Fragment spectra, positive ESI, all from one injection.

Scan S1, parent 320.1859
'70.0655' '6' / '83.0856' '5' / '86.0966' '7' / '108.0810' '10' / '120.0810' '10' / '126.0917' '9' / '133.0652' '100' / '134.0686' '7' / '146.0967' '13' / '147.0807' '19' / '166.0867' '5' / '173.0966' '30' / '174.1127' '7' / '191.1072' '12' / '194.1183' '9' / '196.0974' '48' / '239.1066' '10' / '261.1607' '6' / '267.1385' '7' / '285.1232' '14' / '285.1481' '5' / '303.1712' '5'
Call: Composition C18H26NO4+; not identified further. RT = 3.0 min

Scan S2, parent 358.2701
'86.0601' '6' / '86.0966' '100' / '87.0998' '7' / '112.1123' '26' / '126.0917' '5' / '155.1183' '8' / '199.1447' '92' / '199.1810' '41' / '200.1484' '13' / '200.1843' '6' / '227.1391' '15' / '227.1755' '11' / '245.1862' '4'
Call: C18H36N3O4+; most likely C18H35N3O4 as [M+H]+. No structure assigned. RT = 3.0 min.
Chance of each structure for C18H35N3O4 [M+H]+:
- 0.13 Leu-leu-leu, CC(C)CC(N)C(=O)NC(CC(C)C)C(=O)NC(CC(C)C)C(=O)O
- 0.87 other

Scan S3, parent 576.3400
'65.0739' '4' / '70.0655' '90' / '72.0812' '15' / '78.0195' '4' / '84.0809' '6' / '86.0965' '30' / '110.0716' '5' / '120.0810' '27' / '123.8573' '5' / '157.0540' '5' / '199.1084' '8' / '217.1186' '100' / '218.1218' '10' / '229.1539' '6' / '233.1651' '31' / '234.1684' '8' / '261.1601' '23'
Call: Composition C29H46N5O7+; not identified further. Class: Polypeptides. RT = 2.9 min

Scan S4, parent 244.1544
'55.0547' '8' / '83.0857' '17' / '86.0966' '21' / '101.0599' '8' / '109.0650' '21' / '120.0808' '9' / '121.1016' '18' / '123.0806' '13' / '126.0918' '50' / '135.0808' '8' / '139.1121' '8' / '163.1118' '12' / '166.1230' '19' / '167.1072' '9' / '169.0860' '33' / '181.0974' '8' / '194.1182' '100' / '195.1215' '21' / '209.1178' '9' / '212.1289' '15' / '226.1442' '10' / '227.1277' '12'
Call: Composition C12H22NO4+; not identified further. RT = 3.1 min

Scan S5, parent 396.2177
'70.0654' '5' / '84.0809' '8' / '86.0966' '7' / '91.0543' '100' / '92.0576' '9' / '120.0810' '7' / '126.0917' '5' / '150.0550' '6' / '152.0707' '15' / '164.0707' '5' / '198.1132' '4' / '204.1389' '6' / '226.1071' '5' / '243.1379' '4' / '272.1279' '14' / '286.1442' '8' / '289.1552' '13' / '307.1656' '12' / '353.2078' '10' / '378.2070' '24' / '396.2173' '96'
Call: Best ion formula, uncertain: C24H30NO4+. RT = 3.0 min

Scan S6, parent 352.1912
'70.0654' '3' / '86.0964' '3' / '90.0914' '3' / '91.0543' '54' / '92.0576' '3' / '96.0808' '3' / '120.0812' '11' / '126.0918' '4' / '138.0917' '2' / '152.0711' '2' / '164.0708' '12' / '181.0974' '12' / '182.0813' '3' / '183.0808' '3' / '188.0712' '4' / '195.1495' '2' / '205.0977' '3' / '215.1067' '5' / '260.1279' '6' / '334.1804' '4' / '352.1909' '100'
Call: Composition C22H26NO3+; not identified further. RT = 2.9 min

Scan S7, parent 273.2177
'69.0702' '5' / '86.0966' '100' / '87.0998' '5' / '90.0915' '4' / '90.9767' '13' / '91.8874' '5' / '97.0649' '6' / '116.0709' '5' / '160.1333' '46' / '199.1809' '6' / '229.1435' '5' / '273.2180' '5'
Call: C14H29N2O3+; most likely C14H28N2O3 as [M+H]+. No structure assigned. Class: Carboxylic acids and derivatives. RT = 3.1 min

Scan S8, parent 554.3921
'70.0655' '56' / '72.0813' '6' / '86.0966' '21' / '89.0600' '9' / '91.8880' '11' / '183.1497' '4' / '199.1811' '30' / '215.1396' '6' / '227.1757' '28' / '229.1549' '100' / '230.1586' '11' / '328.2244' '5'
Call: C28H52N5O6+; most likely C28H51N5O6 as [M+H]+. No structure assigned. Class: Polypeptides. RT = 3.1 min

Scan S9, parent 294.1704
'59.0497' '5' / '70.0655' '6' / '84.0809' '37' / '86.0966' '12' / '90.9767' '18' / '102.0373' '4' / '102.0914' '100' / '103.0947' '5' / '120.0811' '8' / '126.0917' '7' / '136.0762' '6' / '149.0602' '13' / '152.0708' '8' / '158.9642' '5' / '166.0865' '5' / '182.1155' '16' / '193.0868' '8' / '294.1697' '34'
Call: Composition C16H24NO4+; not identified further. RT = 2.8 min

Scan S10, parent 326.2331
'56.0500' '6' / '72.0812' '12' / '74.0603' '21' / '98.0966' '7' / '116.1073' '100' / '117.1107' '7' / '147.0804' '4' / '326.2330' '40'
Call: C18H31NO4, seen as [M+H]+. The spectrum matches Bisoprolol, CC(C)NCC(O)COc1ccc(COCCOC(C)C)cc1 (MSI level 2). RT = 3.1 min

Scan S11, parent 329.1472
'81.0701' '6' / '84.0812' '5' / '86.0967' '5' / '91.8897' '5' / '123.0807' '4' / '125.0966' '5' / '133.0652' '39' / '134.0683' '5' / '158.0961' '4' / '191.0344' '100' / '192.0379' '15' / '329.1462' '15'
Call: Composition C16H22N2NaO4+; not identified further. This ion alone may not settle the call. RT = 3.2 min

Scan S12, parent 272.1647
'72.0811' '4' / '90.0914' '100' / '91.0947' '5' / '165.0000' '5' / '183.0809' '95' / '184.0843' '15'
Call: C17H22NO2+; most likely C17H21NO2 as [M+H]+. No structure assigned. Class: Benzene and substituted derivatives. RT = 2.9 min.
Chance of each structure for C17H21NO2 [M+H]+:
- 0.17 CN(C)CCOC(c1ccccc1)c1ccccc1O (in silico)
- 0.83 other
